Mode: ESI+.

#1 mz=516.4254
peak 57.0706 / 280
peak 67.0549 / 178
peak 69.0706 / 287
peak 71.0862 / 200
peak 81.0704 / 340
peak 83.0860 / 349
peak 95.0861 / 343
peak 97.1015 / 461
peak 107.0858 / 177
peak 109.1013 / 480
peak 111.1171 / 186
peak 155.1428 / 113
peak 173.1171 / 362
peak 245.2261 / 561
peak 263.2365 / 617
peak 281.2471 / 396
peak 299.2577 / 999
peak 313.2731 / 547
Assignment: C29H58NO6+; most likely C29H54O6 as [M+NH4]+. No structure assigned. RT = 729 s.
Fragment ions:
  m/z 299.2577 C18H35O3+
  m/z 281.2471 C18H33O2+
  m/z 263.2365 C18H31O+
  m/z 245.2261 C18H29+
  m/z 173.1171 C9H17O3+
  m/z 155.1428 C10H19O+
  m/z 111.1171 C8H15+
  m/z 109.1013 C8H13+
  m/z 107.0858 C8H11+
  m/z 97.1015 C7H13+
  m/z 95.0861 C7H11+
  m/z 83.0860 C6H11+
  m/z 81.0704 C6H9+
  m/z 71.0862 C5H11+
  m/z 69.0706 C5H9+
  m/z 67.0549 C5H7+
  m/z 57.0706 C4H9+

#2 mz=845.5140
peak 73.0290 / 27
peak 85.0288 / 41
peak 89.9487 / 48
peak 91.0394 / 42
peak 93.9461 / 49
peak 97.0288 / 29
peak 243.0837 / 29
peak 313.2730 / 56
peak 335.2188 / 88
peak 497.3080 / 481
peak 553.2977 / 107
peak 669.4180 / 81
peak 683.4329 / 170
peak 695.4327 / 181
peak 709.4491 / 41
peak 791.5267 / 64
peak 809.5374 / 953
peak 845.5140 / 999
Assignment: No confident match or formula. RT = 712 s

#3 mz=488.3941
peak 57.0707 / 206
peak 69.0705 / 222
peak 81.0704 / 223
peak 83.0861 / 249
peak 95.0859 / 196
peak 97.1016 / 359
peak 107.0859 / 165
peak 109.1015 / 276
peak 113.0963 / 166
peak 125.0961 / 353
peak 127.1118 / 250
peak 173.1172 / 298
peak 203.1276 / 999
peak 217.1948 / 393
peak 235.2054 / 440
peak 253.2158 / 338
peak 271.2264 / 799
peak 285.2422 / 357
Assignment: C27H54NO6+; most likely C27H50O6 as [M+NH4]+. No structure assigned. RT = 693 s.
Fragment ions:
  m/z 285.2422 C17H33O3+
  m/z 271.2264 C16H31O3+
  m/z 253.2158 C16H29O2+
  m/z 235.2054 C16H27O+
  m/z 217.1948 C16H25+
  m/z 203.1276 C10H19O4+
  m/z 173.1172 C9H17O3+
  m/z 127.1118 C8H15O+
  m/z 125.0961 C8H13O+
  m/z 113.0963 C7H13O+
  m/z 109.1015 C8H13+
  m/z 107.0859 C8H11+
  m/z 97.1016 C7H13+
  m/z 95.0859 C7H11+
  m/z 83.0861 C6H11+
  m/z 81.0704 C6H9+
  m/z 69.0705 C5H9+
  m/z 57.0707 C4H9+

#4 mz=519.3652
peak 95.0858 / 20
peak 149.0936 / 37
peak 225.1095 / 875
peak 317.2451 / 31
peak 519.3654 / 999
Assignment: C29H52NaO6+; most likely C29H52O6 as [M+Na]+. No structure assigned. Class: Fatty Acyls. RT = 704 s.
Fragment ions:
  m/z 519.3654 C29H52NaO6+ (precursor)
  m/z 225.1095 C10H18NaO4+
  m/z 149.0936 C8H14NaO+

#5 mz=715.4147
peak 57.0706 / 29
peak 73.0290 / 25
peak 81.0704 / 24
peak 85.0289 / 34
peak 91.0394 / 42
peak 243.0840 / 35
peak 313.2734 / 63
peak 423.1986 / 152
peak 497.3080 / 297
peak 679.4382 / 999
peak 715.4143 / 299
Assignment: Not annotated. RT = 711 s

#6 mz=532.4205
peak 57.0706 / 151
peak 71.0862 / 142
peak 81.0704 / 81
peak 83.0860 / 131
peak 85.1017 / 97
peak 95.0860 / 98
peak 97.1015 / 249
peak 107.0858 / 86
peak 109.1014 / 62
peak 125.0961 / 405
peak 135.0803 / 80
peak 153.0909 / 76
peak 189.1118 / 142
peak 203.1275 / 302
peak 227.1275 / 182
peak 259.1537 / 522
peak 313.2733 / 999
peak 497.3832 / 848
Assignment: C29H58NO7+; most likely C29H54O7 as [M+NH4]+. No structure assigned. Class: Glycerolipids. RT = 708 s.
Candidates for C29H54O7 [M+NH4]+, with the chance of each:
  CCCCCCCCCCCCCCCC(=O)OCC(CO)OC(=O)CCCCCCCC(=O)OC (in silico) 0.05
  CCCCCCCCCCCCCCCC(=O)OC(CO)COC(=O)CCCCCCCC(=O)OC (in silico) 0.05
  none of these 0.90
Fragment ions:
  m/z 497.3832 C29H53O6+ (H2O + NH3 lost)
  m/z 313.2733 C19H37O3+
  m/z 259.1537 C13H23O5+
  m/z 227.1275 C12H19O4+
  m/z 203.1275 C10H19O4+
  m/z 189.1118 C9H17O4+
  m/z 153.0909 C9H13O2+
  m/z 135.0803 C9H11O+
  m/z 125.0961 C8H13O+
  m/z 109.1014 C8H13+
  m/z 107.0858 C8H11+
  m/z 97.1015 C7H13+
  m/z 95.0860 C7H11+
  m/z 85.1017 C6H13+
  m/z 83.0860 C6H11+
  m/z 81.0704 C6H9+
  m/z 71.0862 C5H11+
  m/z 57.0706 C4H9+

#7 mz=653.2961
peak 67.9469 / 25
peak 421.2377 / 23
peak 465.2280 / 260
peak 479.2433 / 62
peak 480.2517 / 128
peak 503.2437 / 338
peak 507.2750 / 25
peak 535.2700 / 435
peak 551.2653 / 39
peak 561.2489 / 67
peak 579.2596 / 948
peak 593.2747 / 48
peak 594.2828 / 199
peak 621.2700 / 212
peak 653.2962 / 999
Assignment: C37H41N4O7+; most likely C37H40N4O7 as [M+H]+. No structure assigned. Class: Tetrapyrroles and derivatives. RT = 692 s.
Candidates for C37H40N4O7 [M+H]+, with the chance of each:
  C=Cc1c(C)c2cc3nc(c4c5nc(cc6[nH]c(cc1[nH]2)c(C)c6CC)C(C)=C5C(=O)OC4(OC)C(=O)OC)C(CCC(=O)OC)C3C 0.30
  C=Cc1c2[nH]c(c1C)C=C1N=C(C(=C(O)C(=O)OC)C3=NC(=CC4=NC(=C2)C(C)=C4CC)C(C)=C3C(=O)OC)C(CCC(=O)OC)C1C 0.24
  CCC1=C(C=O)c2cc3[nH]c(cc4nc(c5c6[nH]c(cc1n2)c(C)c6C(=O)C5(OC)C(=O)OC)C(CCC(=O)OC)C4C)c(C)c3CC (in silico) 0.03
  none of these 0.43
Fragment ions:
  m/z 653.2962 C37H41N4O7+ (precursor)
  m/z 621.2700 C36H37N4O6+ (CH4O lost)
  m/z 579.2596 C34H35N4O5+ (C3H6O2 lost)
  m/z 561.2489 C34H33N4O4+ (C3H8O3 lost)
  m/z 551.2653 C33H35N4O4+
  m/z 479.2433 C29H35O6+

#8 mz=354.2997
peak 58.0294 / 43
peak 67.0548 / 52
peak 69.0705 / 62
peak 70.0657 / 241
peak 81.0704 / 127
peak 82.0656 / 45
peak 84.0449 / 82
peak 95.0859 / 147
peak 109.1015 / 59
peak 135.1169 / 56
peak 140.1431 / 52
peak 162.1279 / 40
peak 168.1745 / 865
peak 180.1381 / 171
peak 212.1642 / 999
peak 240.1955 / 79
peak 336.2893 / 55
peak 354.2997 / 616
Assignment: Composition C21H40NO3+; not identified further. RT = 723 s.
Fragment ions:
  m/z 354.2997 C21H40NO3+ (precursor)
  m/z 336.2893 C21H38NO2+ (H2O lost)
  m/z 240.1955 C14H26NO2+
  m/z 212.1642 C12H22NO2+
  m/z 180.1381 C11H18NO+
  m/z 168.1745 C11H22N+
  m/z 162.1279 C11H16N+
  m/z 140.1431 C9H18N+
  m/z 135.1169 C10H15+
  m/z 109.1015 C8H13+
  m/z 95.0859 C7H11+
  m/z 84.0449 C4H6NO+
  m/z 82.0656 C5H8N+
  m/z 81.0704 C6H9+
  m/z 70.0657 C4H8N+
  m/z 69.0705 C5H9+
  m/z 67.0548 C5H7+
  m/z 58.0294 C2H4NO+

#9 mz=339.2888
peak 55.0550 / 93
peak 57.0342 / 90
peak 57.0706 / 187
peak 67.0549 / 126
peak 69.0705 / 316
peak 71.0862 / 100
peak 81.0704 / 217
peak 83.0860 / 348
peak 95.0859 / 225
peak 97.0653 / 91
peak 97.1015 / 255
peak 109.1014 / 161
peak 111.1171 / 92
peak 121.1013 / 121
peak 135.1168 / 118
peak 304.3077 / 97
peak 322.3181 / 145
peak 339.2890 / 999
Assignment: Composition C21H39O3+; not identified further. Class: Glycerolipids. RT = 729 s.
Fragment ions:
  m/z 339.2890 C21H39O3+ (precursor)
  m/z 135.1168 C10H15+
  m/z 121.1013 C9H13+
  m/z 111.1171 C8H15+
  m/z 109.1014 C8H13+
  m/z 97.1015 C7H13+
  m/z 97.0653 C6H9O+
  m/z 95.0859 C7H11+
  m/z 83.0860 C6H11+
  m/z 81.0704 C6H9+
  m/z 71.0862 C5H11+
  m/z 69.0705 C5H9+
  m/z 67.0549 C5H7+
  m/z 57.0706 C4H9+
  m/z 57.0342 C3H5O+
  m/z 55.0550 C4H7+

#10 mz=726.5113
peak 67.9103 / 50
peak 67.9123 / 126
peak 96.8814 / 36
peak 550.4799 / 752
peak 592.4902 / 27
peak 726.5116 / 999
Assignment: C38H73NNaO10+; most likely C38H73NO10 as [M+Na]+. No structure assigned. Class: Sphingolipids. This ion alone may not settle the call. RT = 713 s.
Fragment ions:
  m/z 726.5116 C38H73NNaO10+ (precursor)
  m/z 550.4799 C32H65NNaO4+

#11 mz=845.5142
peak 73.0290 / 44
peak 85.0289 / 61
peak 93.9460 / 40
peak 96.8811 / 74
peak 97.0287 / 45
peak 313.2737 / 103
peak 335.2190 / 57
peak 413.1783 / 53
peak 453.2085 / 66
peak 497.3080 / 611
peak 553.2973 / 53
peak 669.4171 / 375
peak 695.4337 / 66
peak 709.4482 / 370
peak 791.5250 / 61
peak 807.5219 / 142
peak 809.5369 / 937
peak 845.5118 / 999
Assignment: No annotation. RT = 705 s

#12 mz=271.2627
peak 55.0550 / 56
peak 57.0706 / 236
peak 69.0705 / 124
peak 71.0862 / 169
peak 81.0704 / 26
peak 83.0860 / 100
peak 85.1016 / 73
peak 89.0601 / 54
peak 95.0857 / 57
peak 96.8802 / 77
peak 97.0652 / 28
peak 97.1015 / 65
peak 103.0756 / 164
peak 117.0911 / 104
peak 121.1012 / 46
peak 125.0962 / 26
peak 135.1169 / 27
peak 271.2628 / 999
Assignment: C17H35O2+; most likely C17H34O2 as [M+H]+. No structure assigned. Class: Fatty Acyls. RT = 725 s.
Candidates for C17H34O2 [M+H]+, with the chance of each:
  Methyl hexadecanoate, CCCCCCCCCCCCCCCC(=O)OC 0.38
  none of these 0.62
Fragment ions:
  m/z 271.2628 C17H35O2+ (precursor)
  m/z 135.1169 C10H15+
  m/z 125.0962 C8H13O+
  m/z 121.1012 C9H13+
  m/z 117.0911 C6H13O2+
  m/z 103.0756 C5H11O2+
  m/z 97.1015 C7H13+
  m/z 97.0652 C6H9O+
  m/z 95.0857 C7H11+
  m/z 85.1016 C6H13+
  m/z 83.0860 C6H11+
  m/z 81.0704 C6H9+
  m/z 71.0862 C5H11+
  m/z 69.0705 C5H9+
  m/z 57.0706 C4H9+
  m/z 55.0550 C4H7+

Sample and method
Source given for the study: environmental samples
Mass spectrometer: QExactive+
Study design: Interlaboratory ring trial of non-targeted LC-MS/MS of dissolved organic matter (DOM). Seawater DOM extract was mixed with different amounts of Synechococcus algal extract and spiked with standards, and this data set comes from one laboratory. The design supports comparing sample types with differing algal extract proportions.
Material: seawater DOM extract (SPE PPL) mixed with algal extract
Treatment: algal extract only
Study: DOM LCMS Interlab Ring Trial - Lab 9
